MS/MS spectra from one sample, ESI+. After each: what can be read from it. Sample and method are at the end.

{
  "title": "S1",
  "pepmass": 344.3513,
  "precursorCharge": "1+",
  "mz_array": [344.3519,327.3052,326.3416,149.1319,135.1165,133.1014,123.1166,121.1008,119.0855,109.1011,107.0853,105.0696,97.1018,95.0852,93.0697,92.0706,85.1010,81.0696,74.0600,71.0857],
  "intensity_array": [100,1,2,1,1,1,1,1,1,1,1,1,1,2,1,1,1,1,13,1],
  "assignment": ["C21H46NO2+ precursor","","C21H44NO+","C11H17+","C10H15+","","C9H15+","C9H13+","","C8H13+","C8H11+","","","C7H11+","C7H9+","C3H10NO2+","C6H13+","C6H9+","C3H8NO+","C5H11+"]
}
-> C21H46NO2+; most likely C21H45NO2 as [M+H]+. No structure assigned. Estimated probability 0.98. Eluted at 14.2 min.

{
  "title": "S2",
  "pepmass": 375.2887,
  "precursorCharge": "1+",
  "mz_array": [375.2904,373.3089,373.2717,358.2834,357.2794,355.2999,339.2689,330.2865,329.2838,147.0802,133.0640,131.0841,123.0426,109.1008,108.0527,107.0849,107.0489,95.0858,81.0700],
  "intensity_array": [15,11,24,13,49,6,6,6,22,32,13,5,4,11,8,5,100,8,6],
  "assignment": ["C24H39O3+ precursor","","","","","","","","C23H37O+","C10H11O+","C9H9O+","C10H11+","C7H7O2+","C8H13+","","C8H11+","C7H7O+","C7H11+","C6H9+"]
}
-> C24H39O3+; most likely C24H38O3 as [M+H]+. No structure assigned. Estimated probability 0.94. Eluted at 14.1 min.

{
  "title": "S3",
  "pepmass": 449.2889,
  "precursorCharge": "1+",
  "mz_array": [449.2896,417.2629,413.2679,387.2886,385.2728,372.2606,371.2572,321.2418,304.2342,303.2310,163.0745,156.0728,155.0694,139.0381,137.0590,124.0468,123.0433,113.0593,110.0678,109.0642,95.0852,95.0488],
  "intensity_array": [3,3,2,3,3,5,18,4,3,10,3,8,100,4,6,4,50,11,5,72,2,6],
  "assignment": ["C26H41O6+ precursor","","","","","","C24H35O3+","C20H33O3+","","C20H31O2+","","","C8H11O3+","","C8H9O2+","","C7H7O2+","C6H9O2+","","C7H9O+","","C6H7O+"]
}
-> Ion formula probably C26H41O6+. Estimated probability 0.76. Eluted at 13.0 min.

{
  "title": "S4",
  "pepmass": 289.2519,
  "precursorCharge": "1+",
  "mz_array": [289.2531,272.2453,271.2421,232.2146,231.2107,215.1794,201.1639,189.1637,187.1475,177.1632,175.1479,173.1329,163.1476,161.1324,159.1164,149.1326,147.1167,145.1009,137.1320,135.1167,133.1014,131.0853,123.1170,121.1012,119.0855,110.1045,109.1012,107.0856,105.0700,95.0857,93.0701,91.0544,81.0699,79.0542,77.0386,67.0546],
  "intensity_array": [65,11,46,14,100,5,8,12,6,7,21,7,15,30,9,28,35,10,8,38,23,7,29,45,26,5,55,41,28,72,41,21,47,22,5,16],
  "assignment": ["C20H33O+ precursor","","","","C17H27+","C16H23+","C15H21+","C14H21+","C14H19+","C13H21+","C13H19+","","C12H19+","C12H17+","C12H15+","C11H17+","C11H15+","C11H13+","C10H17+","C10H15+","C10H13+","C10H11+","C9H15+","C9H13+","C9H11+","","C8H13+","C8H11+","C8H9+","C7H11+","C7H9+","C7H7+","C6H9+","C6H7+","C6H5+","C5H7+"]
}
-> Ion formula C20H33O+; adduct and structure open. Estimated probability 1.00. Eluted at 13.8 min.

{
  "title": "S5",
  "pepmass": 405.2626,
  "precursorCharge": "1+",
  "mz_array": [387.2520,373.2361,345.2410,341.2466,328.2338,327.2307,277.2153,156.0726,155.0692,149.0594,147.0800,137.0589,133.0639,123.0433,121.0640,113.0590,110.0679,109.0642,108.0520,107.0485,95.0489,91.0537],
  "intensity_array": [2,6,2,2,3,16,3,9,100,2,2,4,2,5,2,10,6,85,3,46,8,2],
  "assignment": ["","C23H33O4+","","","","C22H31O2+","","","C8H11O3+","","","","","C7H7O2+","","C6H9O2+","","C7H9O+","","C7H7O+","C6H7O+",""]
}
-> C24H37O5+; most likely C24H36O5 as [M+H]+. No structure assigned. Estimated probability 0.96. Eluted at 12.8 min.
Possible structures for C24H36O5 [M+H]+ (probability): plakortolide S, CC1(CCCCCCCCCCc2ccc(O)cc2)CC2(C)OC(=O)CC2OO1, p=0.13; not listed, p=0.87

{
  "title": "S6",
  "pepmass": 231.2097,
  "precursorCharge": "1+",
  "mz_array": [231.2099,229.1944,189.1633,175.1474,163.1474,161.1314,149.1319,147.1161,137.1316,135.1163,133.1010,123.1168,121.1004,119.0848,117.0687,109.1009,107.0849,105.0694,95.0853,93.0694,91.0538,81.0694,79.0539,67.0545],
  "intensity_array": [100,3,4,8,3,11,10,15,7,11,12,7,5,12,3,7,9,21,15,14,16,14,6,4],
  "assignment": ["C17H27+ precursor","","C14H21+","C13H19+","C12H19+","C12H17+","C11H17+","C11H15+","C10H17+","C10H15+","C10H13+","C9H15+","C9H13+","C9H11+","C9H9+","C8H13+","C8H11+","C8H9+","C7H11+","C7H9+","C7H7+","C6H9+","C6H7+","C5H7+"]
}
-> Ion formula C17H27+; adduct and structure open. Estimated probability 1.00. Eluted at 12.5 min.

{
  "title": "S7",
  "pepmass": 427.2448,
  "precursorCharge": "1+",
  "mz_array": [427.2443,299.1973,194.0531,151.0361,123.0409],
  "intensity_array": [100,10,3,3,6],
  "assignment": ["C24H36NaO5+ precursor","C18H28NaO2+","","C6H8NaO3+","C5H8NaO2+"]
}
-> Ion formula C24H36NaO5+; adduct and structure open. Estimated probability 0.90. Eluted at 12.7 min.

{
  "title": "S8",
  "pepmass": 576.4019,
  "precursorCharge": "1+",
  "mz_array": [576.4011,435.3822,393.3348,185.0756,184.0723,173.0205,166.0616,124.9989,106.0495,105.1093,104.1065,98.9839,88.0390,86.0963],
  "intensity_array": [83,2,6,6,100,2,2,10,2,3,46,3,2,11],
  "assignment": ["C30H59NO7P+ precursor","","C25H45O3+","","C5H15NO4P+","","","C2H6O4P+","","","C5H14NO+","","","C5H12N+"]
}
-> lysophosphatidylcholine; LPC 22:2; C30H58NO7P; [M+H]+. Eluted at 13.2 min.

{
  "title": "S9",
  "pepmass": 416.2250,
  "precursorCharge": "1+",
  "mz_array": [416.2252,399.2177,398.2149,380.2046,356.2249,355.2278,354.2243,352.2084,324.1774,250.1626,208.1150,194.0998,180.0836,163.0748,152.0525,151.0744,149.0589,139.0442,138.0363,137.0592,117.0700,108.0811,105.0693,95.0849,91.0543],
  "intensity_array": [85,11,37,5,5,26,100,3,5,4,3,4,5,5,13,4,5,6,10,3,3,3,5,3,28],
  "assignment": ["C24H34NO3S+ precursor","","C24H32NO2S+","","","","C23H32NS+","","C21H26NS+","","","","C10H14NS+","C10H11O2+","C8H10NS+","","C9H9O2+","","C7H8NS+","","","","C8H9+","","C7H7+"]
}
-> C24H34NO3S+; most likely C24H33NO3S as [M+H]+. No structure assigned. Estimated probability 0.94. Eluted at 13.5 min.

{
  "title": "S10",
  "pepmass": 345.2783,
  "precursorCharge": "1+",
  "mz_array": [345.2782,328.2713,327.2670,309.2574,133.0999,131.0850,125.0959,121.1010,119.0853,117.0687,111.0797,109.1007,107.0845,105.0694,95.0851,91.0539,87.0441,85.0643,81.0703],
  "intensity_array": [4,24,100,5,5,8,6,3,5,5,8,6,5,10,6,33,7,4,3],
  "assignment": ["C23H37O2+ precursor","","C23H35O+","C23H33+","C10H13+","C10H11+","C8H13O+","","C9H11+","C9H9+","C7H11O+","C8H13+","C8H11+","C8H9+","C7H11+","C7H7+","C4H7O2+","",""]
}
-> Ion formula C23H37O2+; adduct and structure open. Estimated probability 0.99. Eluted at 13.0 min.

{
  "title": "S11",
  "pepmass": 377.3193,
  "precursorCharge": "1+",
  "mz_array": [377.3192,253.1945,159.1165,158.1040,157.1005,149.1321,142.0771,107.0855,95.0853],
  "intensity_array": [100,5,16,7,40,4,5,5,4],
  "assignment": ["C28H41+ precursor","C19H25+","C12H15+","","C12H13+","C11H17+","C11H10+•","C8H11+","C7H11+"]
}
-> Ion formula C28H41+; adduct and structure open. Estimated probability 0.92. Eluted at 13.5 min.

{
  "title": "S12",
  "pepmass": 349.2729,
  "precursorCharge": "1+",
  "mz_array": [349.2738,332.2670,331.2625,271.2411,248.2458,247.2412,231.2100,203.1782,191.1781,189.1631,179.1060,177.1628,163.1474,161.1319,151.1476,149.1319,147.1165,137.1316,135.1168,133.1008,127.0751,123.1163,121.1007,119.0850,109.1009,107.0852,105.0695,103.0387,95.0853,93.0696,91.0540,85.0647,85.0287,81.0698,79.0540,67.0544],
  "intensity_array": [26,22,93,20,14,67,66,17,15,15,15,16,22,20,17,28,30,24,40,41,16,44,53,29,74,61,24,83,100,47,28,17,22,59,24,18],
  "assignment": ["C22H37O3+ precursor","","C22H35O2+","C20H31+","","C18H31+","C17H27+","C15H23+","C14H23+","C14H21+","C11H15O2+","C13H21+","C12H19+","C12H17+","C11H19+","C11H17+","C11H15+","C10H17+","C10H15+","C10H13+","C7H11O2+","C9H15+","C9H13+","C9H11+","C8H13+","C8H11+","C8H9+","C4H7O3+","C7H11+","C7H9+","C7H7+","C5H9O+","C4H5O2+","C6H9+","C6H7+","C5H7+"]
}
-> Ion formula C22H37O3+; adduct and structure open. Estimated probability 1.00. Eluted at 13.4 min.

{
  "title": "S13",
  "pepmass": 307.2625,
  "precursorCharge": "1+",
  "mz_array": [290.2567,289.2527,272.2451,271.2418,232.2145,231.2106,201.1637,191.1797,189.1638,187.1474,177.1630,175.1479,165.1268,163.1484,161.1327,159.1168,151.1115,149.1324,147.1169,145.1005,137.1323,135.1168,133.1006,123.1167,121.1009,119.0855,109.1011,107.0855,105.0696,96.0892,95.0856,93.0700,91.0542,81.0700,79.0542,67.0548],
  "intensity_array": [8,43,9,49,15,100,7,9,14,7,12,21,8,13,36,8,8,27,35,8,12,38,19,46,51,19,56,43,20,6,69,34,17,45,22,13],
  "assignment": ["","","","C20H31+","","C17H27+","","","C14H21+","","C13H21+","C13H19+","C11H17O+","C12H19+","C12H17+","C12H15+","C10H15O+","C11H17+","C11H15+","C11H13+","C10H17+","C10H15+","C10H13+","C9H15+","C9H13+","C9H11+","C8H13+","C8H11+","C8H9+","","C7H11+","C7H9+","C7H7+","C6H9+","C6H7+","C5H7+"]
}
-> Ion formula C20H35O2+; adduct and structure open. Estimated probability 1.00. Eluted at 13.8 min.

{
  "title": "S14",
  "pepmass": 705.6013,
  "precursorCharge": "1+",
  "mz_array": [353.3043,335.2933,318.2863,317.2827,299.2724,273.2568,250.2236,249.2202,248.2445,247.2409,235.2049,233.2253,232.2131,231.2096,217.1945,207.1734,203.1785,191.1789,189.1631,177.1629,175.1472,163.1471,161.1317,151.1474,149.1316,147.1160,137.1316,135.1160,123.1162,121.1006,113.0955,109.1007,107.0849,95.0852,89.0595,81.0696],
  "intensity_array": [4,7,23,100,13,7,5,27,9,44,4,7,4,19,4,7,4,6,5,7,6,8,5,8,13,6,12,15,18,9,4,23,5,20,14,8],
  "assignment": ["","C22H39O2+","","C22H37O+","C22H35+","C20H33+","","C17H29O+","","C18H31+","C16H27O+","C17H29+","","C17H27+","C16H25+","C14H23O+","C15H23+","C14H23+","C14H21+","C13H21+","C13H19+","C12H19+","C12H17+","C11H19+","C11H17+","C11H15+","C10H17+","C10H15+","C9H15+","C9H13+","","C8H13+","C8H11+","C7H11+","","C6H9+"]
}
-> Ion formula C44H81O6+; adduct and structure open. Estimated probability 0.97. Eluted at 12.5 min.

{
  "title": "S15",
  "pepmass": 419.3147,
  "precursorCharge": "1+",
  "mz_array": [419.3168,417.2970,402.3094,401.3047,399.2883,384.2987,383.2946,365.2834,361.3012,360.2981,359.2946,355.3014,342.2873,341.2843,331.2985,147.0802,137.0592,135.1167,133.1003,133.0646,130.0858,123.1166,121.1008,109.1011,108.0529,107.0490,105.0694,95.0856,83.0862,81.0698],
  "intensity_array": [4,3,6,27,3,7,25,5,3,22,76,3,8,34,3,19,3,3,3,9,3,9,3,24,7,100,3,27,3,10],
  "assignment": ["C26H43O4+ precursor","","","C26H41O3+","","","","C26H37O+","","","","","","","","C10H11O+","","","","C9H9O+","","C9H15+","","C8H13+","","C7H7O+","","C7H11+","","C6H9+"]
}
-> Ion formula C26H43O4+; adduct and structure open. Estimated probability 1.00. Eluted at 13.9 min.

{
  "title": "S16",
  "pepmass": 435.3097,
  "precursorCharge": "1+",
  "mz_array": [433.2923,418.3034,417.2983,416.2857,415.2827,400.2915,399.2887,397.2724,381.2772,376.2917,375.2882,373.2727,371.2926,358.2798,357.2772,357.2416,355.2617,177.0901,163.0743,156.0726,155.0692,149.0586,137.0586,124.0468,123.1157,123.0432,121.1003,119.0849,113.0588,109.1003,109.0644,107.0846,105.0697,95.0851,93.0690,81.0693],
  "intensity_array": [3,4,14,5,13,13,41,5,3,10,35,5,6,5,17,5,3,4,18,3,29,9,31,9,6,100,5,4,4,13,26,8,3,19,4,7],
  "assignment": ["","","C26H41O4+","","","","C26H39O3+","","","","C24H39O3+","C24H37O3+","C25H39O2+","","C24H37O2+","C23H33O3+","","","C10H11O2+","","C8H11O3+","C9H9O2+","C8H9O2+","","C9H15+","C7H7O2+","C9H13+","C9H11+","","C8H13+","C7H9O+","C8H11+","","C7H11+","","C6H9+"]
}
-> Ion formula C26H43O5+; adduct and structure open. Estimated probability 1.00. Eluted at 12.8 min.

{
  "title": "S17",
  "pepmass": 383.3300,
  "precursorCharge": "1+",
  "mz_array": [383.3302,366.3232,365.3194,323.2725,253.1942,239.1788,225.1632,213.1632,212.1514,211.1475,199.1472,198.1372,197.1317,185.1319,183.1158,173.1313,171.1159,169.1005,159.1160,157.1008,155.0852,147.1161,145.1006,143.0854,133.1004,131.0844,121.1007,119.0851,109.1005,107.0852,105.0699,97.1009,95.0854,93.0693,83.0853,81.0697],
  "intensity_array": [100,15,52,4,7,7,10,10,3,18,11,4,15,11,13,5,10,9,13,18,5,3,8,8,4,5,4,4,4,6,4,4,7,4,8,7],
  "assignment": ["C27H43O+ precursor","","C27H41+","C24H35+","C19H25+","C18H23+","C17H21+","C16H21+","","C16H19+","C15H19+","","C15H17+","C14H17+","C14H15+","C13H17+","C13H15+","C13H13+","C12H15+","C12H13+","C12H11+","C11H15+","C11H13+","C11H11+","C10H13+","C10H11+","C9H13+","C9H11+","C8H13+","C8H11+","C8H9+","C7H13+","C7H11+","C7H9+","C6H11+","C6H9+"]
}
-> Ion formula C27H43O+; adduct and structure open. Likely class: Steroids and steroid derivatives. Estimated probability 1.00. Eluted at 13.3 min.
Possible structures (probability): CC(C)CCCC(C)C1CC=C2C3=C(CCC21C)C1(C)CCC(O)CC1=CC3 as [M+H]+, p=0.08; CC(C)CCCC(C)C1CCC2C3C(O)C=C4CC(O)CCC4(C)C3CC(O)C12C as [M+H-2H2O]+, p=0.06; not listed, p=0.86

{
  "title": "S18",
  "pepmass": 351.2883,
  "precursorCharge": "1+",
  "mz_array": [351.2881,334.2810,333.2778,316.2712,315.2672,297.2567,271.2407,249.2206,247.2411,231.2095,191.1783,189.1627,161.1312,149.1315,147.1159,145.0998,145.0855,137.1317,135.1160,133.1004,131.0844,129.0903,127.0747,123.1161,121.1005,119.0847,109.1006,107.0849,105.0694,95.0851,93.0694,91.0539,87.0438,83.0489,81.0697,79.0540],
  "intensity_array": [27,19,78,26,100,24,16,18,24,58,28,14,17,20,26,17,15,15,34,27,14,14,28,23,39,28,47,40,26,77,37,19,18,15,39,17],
  "assignment": ["C22H39O3+ precursor","","C22H37O2+","","C22H35O+","C22H33+","C20H31+","C17H29O+","C18H31+","C17H27+","C14H23+","C14H21+","C12H17+","C11H17+","C11H15+","C11H13+","C7H13O3+","C10H17+","C10H15+","C10H13+","C10H11+","C7H13O2+","C7H11O2+","C9H15+","C9H13+","C9H11+","C8H13+","C8H11+","C8H9+","C7H11+","C7H9+","C7H7+","C4H7O2+","C5H7O+","C6H9+","C6H7+"]
}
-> Ion formula C22H39O3+; adduct and structure open. Estimated probability 0.94. Eluted at 12.5 min.

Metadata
Organism or sample type: Discodermia (sponge)
Setting: Solomon Islands
Method: C18 reversed phase, positive ESI, Bruker ImpactII Qq-TOF
Material: frozen sponge tissue
Extract: dichloromethane-methanol (1:1)
Title: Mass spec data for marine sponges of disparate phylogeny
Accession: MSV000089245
